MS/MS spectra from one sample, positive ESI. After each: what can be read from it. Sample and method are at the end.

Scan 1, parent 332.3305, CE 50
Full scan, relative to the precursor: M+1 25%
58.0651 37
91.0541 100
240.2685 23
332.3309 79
Benzyl-dimethyl-tetradecylammonium, CCCCCCCCCCCCCC[N+](C)(C)Cc1ccccc1 or a close isomer (C23H42N, [M]+). Class: Benzene and substituted derivatives. Eluted at 34 s.
Candidates for C23H42N [M]+, with the chance of each: Benzyl-dimethyl-tetradecylammonium, CCCCCCCCCCCCCC[N+](C)(C)Cc1ccccc1: 0.97; not listed: 0.03
Peaks: 58.0651 C3H8N+; 91.0541 C7H7+; 240.2685 C16H34N+ (loss of C7H8); 332.3309 C23H42N+ (precursor)

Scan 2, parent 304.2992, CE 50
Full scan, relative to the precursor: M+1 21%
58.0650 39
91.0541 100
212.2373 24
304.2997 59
Benzododecinium, CCCCCCCCCCCC[N+](C)(C)Cc1ccccc1 or a close isomer (C21H38N, [M]+). Class: Benzene and substituted derivatives. Eluted at 34 s.
Candidates for C21H38N [M]+, with the chance of each: Benzododecinium, CCCCCCCCCCCC[N+](C)(C)Cc1ccccc1: 0.97; not listed: 0.03
Peaks: 58.0650 C3H8N+; 91.0541 C7H7+; 212.2373 C14H30N+ (loss of C7H8); 304.2997 C21H38N+ (precursor)

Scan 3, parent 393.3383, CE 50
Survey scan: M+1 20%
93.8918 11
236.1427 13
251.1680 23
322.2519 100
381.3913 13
No confident match or formula. Eluted at 35 s.

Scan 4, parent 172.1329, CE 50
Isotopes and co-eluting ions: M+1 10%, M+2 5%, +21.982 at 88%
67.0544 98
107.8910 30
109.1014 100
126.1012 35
Ion formula C9H18NO2+; adduct and structure open. Class: Carboxylic acids and derivatives. Eluted at 35 s.
Peaks: 67.0544 C5H7+ (loss of C4H11NO2); 109.1014 C8H13+ (loss of CH5NO2)

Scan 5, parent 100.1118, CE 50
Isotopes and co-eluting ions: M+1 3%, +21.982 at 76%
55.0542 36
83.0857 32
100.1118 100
Ion formula C6H14N+; adduct and structure open. Eluted at 35 s.
Peaks: 55.0542 C4H7+ (loss of C2H7N); 83.0857 C6H11+ (loss of NH3); 100.1118 C6H14N+ (precursor)

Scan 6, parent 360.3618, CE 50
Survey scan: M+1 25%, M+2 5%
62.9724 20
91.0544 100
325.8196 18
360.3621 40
Ion formula C25H46N+; adduct and structure open. Class: Benzene and substituted derivatives. Eluted at 36 s.
Peaks: 91.0544 C7H7+; 360.3621 C25H46N+ (precursor)

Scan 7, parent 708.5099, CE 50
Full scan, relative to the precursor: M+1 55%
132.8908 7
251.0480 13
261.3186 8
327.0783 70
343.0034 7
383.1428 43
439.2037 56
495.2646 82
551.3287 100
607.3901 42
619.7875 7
Unknown. Eluted at 37 s.

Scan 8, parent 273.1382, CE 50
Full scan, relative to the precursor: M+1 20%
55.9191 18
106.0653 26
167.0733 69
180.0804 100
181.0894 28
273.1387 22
Ion formula C19H17N2+; adduct and structure open. Eluted at 38 s.
Candidates for C19H16N2 [M+H]+, with the chance of each: 9-(2-pyridin-2-ylethyl)carbazole, c1ccc(CCn2c3ccccc3c3ccccc32)nc1: 0.08; 9-(2-pyridin-4-ylethyl)carbazole, c1ccc2c(c1)c1ccccc1n2CCc1ccncc1: 0.06; not listed: 0.86
Peaks: 106.0653 C7H8N+ (loss of C12H9N); 167.0733 C12H9N+•; 180.0804 C13H10N+ (loss of C6H7N); 181.0894 C13H11N+•; 273.1387 C19H17N2+ (precursor)

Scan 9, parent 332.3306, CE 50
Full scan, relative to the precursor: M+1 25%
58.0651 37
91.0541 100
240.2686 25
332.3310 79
Benzyl-dimethyl-tetradecylammonium, CCCCCCCCCCCCCC[N+](C)(C)Cc1ccccc1 or a close isomer (C23H42N, [M]+). Class: Benzene and substituted derivatives. Eluted at 39 s.
Candidates for C23H42N [M]+, with the chance of each: Benzyl-dimethyl-tetradecylammonium, CCCCCCCCCCCCCC[N+](C)(C)Cc1ccccc1: 0.97; not listed: 0.03
Peaks: 58.0651 C3H8N+; 91.0541 C7H7+; 240.2686 C16H34N+ (loss of C7H8); 332.3310 C23H42N+ (precursor)

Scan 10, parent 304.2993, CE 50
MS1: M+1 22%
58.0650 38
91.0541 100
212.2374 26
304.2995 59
Ion formula C21H38N+; adduct and structure open. Class: Benzene and substituted derivatives. Eluted at 39 s.
Peaks: 58.0650 C3H8N+; 91.0541 C7H7+; 212.2374 C14H30N+ (loss of C7H8); 304.2995 C21H38N+ (precursor)

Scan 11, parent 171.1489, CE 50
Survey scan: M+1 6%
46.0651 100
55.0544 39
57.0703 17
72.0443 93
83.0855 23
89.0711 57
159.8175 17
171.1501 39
C9H18N2O, seen as [M+H]+; assigned to 3-Cyclohexyl-1,1-dimethylurea, CN(C)C(=O)NC1CCCCC1. Class: Organic carbonic acids and derivatives. Eluted at 40 s.
Candidates for C9H18N2O [M+H]+, with the chance of each: 3-Cyclohexyl-1,1-dimethylurea, CN(C)C(=O)NC1CCCCC1: 0.92; not listed: 0.08
Peaks: 46.0651 C2H8N+ (loss of C7H11NO); 55.0544 C4H7+ (loss of C5H12N2O); 57.0703 C4H9+ (loss of C5H10N2O); 72.0443 C3H6NO+ (loss of C6H13N); 83.0855 C6H11+ (*C1CCCCC1); 89.0711 C3H9N2O+ (loss of C6H10); 171.1501 C9H19N2O+ (precursor)

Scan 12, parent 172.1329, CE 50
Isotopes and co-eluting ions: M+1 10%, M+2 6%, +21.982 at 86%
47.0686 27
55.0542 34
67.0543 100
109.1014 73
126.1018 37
Ion formula C9H18NO2+; adduct and structure open. Eluted at 40 s.
Peaks: 55.0542 C4H7+ (loss of C5H11NO2); 67.0543 C5H7+ (loss of C4H11NO2); 109.1014 C8H13+ (loss of CH5NO2)

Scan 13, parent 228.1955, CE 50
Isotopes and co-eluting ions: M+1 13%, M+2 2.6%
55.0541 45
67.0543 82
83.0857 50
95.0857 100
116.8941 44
Ion formula C13H26NO2+; adduct and structure open. Eluted at 41 s.
Peaks: 55.0541 C4H7+ (loss of C9H19NO2); 67.0543 C5H7+ (loss of C8H19NO2); 83.0857 C6H11+ (loss of C7H15NO2); 95.0857 C7H11+ (loss of C6H15NO2)

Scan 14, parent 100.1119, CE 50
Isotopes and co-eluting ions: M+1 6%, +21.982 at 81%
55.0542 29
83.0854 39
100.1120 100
Ion formula C6H14N+; adduct and structure open. Eluted at 41 s.
Peaks: 55.0542 C4H7+ (loss of C2H7N); 83.0854 C6H11+ (loss of NH3); 100.1120 C6H14N+ (precursor)

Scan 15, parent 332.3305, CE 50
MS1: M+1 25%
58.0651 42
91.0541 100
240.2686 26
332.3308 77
Ion formula C23H42N+; adduct and structure open. Class: Benzene and substituted derivatives. Eluted at 43 s.
Peaks: 58.0651 C3H8N+; 91.0541 C7H7+; 240.2686 C16H34N+ (loss of C7H8); 332.3308 C23H42N+ (precursor)

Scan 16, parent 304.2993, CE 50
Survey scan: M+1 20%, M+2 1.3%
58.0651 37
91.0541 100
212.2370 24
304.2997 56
Benzododecinium, CCCCCCCCCCCC[N+](C)(C)Cc1ccccc1 or a close isomer (C21H38N, [M]+). Class: Benzene and substituted derivatives. Eluted at 43 s.
Candidates for C21H38N [M]+, with the chance of each: Benzododecinium, CCCCCCCCCCCC[N+](C)(C)Cc1ccccc1: 0.97; not listed: 0.03
Peaks: 58.0651 C3H8N+; 91.0541 C7H7+; 212.2370 C14H30N+ (loss of C7H8); 304.2997 C21H38N+ (precursor)

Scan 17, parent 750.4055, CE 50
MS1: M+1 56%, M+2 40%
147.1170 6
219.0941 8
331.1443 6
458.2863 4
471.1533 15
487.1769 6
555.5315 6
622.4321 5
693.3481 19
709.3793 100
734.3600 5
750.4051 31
Not annotated. Eluted at 44 s.

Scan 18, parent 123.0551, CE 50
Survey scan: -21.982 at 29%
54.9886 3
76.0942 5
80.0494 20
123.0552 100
Likely formula C6H6N2O ([M+H]+, ion C6H7N2O+). Eluted at 46 s.
Candidates for C6H6N2O [M+H]+, with the chance of each: Nicotinamide, NC(=O)c1cccnc1: 0.43; Isonicotinamide, NC(=O)c1ccncc1: 0.12; 4H-pyrrolo[1,2-e][1,2,5]oxadiazine, C1=NOc2cccn2C1: 0.05; not listed: 0.40
Peaks: 80.0494 C5H6N+ (loss of HNCO); 123.0552 C6H7N2O+ (precursor)

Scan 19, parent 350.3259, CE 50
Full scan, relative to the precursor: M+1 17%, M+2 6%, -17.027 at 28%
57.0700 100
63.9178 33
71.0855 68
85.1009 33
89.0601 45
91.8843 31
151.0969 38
Likely formula C19H40O4 ([M+NH4]+, ion C19H44NO4+). Class: Organooxygen compounds. Eluted at 47 s.
Candidates for C19H40O4 [M+NH4]+, with the chance of each: 2-[2-(2-tridecoxyethoxy)ethoxy]ethanol, CCCCCCCCCCCCCOCCOCCOCCO: 0.46; 2-[2-[2-(11-methyldodecoxy)ethoxy]ethoxy]ethanol, CC(C)CCCCCCCCCCOCCOCCOCCO: 0.07; not listed: 0.47
Peaks: 57.0700 C4H9+; 71.0855 C5H11+; 85.1009 C6H13+; 151.0969 C6H15O4+ (loss of C13H29N)

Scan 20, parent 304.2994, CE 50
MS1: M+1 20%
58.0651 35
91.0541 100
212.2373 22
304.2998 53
Benzododecinium, CCCCCCCCCCCC[N+](C)(C)Cc1ccccc1 or a close isomer (C21H38N, [M]+). Class: Benzene and substituted derivatives. Eluted at 48 s.
Candidates for C21H38N [M]+, with the chance of each: Benzododecinium, CCCCCCCCCCCC[N+](C)(C)Cc1ccccc1: 0.97; not listed: 0.03
Peaks: 58.0651 C3H8N+; 91.0541 C7H7+; 212.2373 C14H30N+ (loss of C7H8); 304.2998 C21H38N+ (precursor)

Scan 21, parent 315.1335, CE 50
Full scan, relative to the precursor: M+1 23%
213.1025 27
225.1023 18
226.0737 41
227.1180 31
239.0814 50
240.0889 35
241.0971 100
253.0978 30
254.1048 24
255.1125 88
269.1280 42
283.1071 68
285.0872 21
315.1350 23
Ion formula C17H19N2O4+; adduct and structure open. Eluted at 48 s.
Peaks: 213.1025 C13H13N2O+ (loss of C4H6O3); 225.1023 C14H13N2O+ (loss of C3H6O3); 226.0737 C13H10N2O2+•; 227.1180 C14H15N2O+ (loss of C3H4O3); 239.0814 C14H11N2O2+ (loss of C3H8O2); 240.0889 C14H12N2O2+•; 241.0971 C14H13N2O2+ (loss of C3H6O2); 253.0978 C15H13N2O2+ (loss of C2H6O2); 254.1048 C15H14N2O2+•; 255.1125 C15H15N2O2+ (loss of C2H4O2); 269.1280 C16H17N2O2+ (loss of CH2O2); 283.1071 C16H15N2O3+ (loss of CH4O); 285.0872 C15H13N2O4+ (loss of C2H6); 315.1350 C17H19N2O4+ (precursor)

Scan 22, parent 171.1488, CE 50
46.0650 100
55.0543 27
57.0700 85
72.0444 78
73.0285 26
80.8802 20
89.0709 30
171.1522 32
Likely formula C9H18N2O ([M+H]+, ion C9H19N2O+). Class: Organic carbonic acids and derivatives. Eluted at 49 s.
Candidates for C9H18N2O [M+H]+, with the chance of each: 3-Cyclohexyl-1,1-dimethylurea, CN(C)C(=O)NC1CCCCC1: 0.19; not listed: 0.81
Peaks: 46.0650 C2H8N+ (loss of C7H11NO); 55.0543 C4H7+ (loss of C5H12N2O); 57.0700 C4H9+ (loss of C5H10N2O); 72.0444 C3H6NO+ (loss of C6H13N); 89.0709 C3H9N2O+ (loss of C6H10)

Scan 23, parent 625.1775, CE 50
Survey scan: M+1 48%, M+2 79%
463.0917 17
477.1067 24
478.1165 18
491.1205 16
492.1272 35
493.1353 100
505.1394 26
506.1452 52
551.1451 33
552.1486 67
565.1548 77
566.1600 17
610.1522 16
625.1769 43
No annotation. Eluted at 49 s.

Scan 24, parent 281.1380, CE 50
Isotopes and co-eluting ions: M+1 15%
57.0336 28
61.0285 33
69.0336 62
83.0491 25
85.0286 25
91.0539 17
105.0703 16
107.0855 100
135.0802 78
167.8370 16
Ion formula C15H21O5+; adduct and structure open. Eluted at 51 s.
Candidates for C15H22O6 [M+H-H2O]+, with the chance of each: Cc1ccc(C2OC(CO)C(O)C(C(O)CO)O2)cc1C: 0.27; Cc1ccc(C2OCC(O)C(C(O)C(O)CO)O2)cc1C: 0.09; Cc1ccc(C2OCC(O)C(C(O)C(O)CO)O2)c(C)c1: 0.07; not listed: 0.57
Peaks: 57.0336 C3H5O+; 61.0285 C2H5O2+; 69.0336 C4H5O+; 83.0491 C5H7O+ (loss of C10H14O4); 85.0286 C4H5O2+ (loss of C11H16O3); 91.0539 C7H7+ (loss of C8H14O5); 105.0703 C8H9+ (loss of C7H12O5); 107.0855 C8H11+ (loss of C7H10O5); 135.0802 C9H11O+ (loss of C6H10O4)

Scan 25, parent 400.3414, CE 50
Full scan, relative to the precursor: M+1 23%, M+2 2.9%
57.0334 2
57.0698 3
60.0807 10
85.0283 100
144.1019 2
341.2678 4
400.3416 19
Ion formula C23H46NO4+; adduct and structure open. Class: Fatty Acyls. Eluted at 52 s.
Peaks: 60.0807 C3H10N+; 85.0283 C4H5O2+; 341.2678 C20H37O4+ (loss of C3H9N); 400.3416 C23H46NO4+ (precursor)

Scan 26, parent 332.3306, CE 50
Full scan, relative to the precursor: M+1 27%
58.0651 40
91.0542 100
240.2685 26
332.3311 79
Ion formula C23H42N+; adduct and structure open. Class: Benzene and substituted derivatives. Eluted at 53 s.
Peaks: 58.0651 C3H8N+; 91.0542 C7H7+; 240.2685 C16H34N+ (loss of C7H8); 332.3311 C23H42N+ (precursor)

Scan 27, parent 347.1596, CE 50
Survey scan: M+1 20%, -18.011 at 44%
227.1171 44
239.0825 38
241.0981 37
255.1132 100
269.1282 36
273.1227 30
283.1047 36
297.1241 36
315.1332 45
Likely formula C18H22N2O5 ([M+H]+, ion C18H23N2O5+). Eluted at 53 s.
Peaks: 227.1171 C14H15N2O+ (loss of C4H8O4); 255.1132 C15H15N2O2+ (loss of C3H8O3); 269.1282 C16H17N2O2+ (loss of C2H6O3); 273.1227 C15H17N2O3+ (loss of C3H6O2); 297.1241 C17H17N2O3+ (loss of CH6O2); 315.1332 C17H19N2O4+ (loss of CH4O)

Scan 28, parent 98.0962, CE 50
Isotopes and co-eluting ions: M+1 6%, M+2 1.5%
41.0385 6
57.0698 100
Ion formula C6H12N+; adduct and structure open. Eluted at 53 s.
Peaks: 41.0385 C3H5+ (loss of C3H7N); 57.0698 C4H9+ (loss of C2H3N)

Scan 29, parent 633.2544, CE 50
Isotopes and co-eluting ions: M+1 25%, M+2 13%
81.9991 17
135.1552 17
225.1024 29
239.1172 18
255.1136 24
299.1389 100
Unassigned. Eluted at 56 s.

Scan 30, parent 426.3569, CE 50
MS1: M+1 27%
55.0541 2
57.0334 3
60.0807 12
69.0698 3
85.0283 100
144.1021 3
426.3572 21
Ion formula C25H48NO4+; adduct and structure open. Class: Fatty Acyls. Eluted at 56 s.
Peaks: 60.0807 C3H10N+; 85.0283 C4H5O2+; 426.3572 C25H48NO4+ (precursor)

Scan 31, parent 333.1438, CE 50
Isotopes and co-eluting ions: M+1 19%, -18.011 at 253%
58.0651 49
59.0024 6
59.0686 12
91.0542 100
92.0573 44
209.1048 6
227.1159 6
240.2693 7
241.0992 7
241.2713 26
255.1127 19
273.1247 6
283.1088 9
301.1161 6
Ion formula C17H21N2O5+; adduct and structure open. This ion alone may not settle the call. Eluted at 56 s.
Peaks: 58.0651 C3H8N+; 91.0542 C7H7+; 255.1127 C15H15N2O2+ (loss of C2H6O3)

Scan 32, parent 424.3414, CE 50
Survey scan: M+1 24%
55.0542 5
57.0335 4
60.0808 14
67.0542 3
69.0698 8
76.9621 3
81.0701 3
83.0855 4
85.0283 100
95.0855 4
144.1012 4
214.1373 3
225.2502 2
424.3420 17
Ion formula C25H46NO4+; adduct and structure open. Class: Fatty Acyls. Eluted at 57 s.
Peaks: 55.0542 C4H7+; 60.0808 C3H10N+; 69.0698 C5H9+; 83.0855 C6H11+; 85.0283 C4H5O2+; 95.0855 C7H11+; 424.3420 C25H46NO4+ (precursor)

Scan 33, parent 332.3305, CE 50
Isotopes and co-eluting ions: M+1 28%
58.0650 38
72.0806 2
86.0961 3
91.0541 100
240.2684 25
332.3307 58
Ion formula C23H42N+; adduct and structure open. Class: Benzene and substituted derivatives. Eluted at 57 s.
Peaks: 58.0650 C3H8N+; 91.0541 C7H7+; 240.2684 C16H34N+ (loss of C7H8); 332.3307 C23H42N+ (precursor)

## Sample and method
Organism or sample type: Homo sapiens (uninfected)
Acquired on: Thermo Orbitrap Exploris 240
Time: 8 h
Health: uninfected
Material: red blood cells
Dose: 41 µM
This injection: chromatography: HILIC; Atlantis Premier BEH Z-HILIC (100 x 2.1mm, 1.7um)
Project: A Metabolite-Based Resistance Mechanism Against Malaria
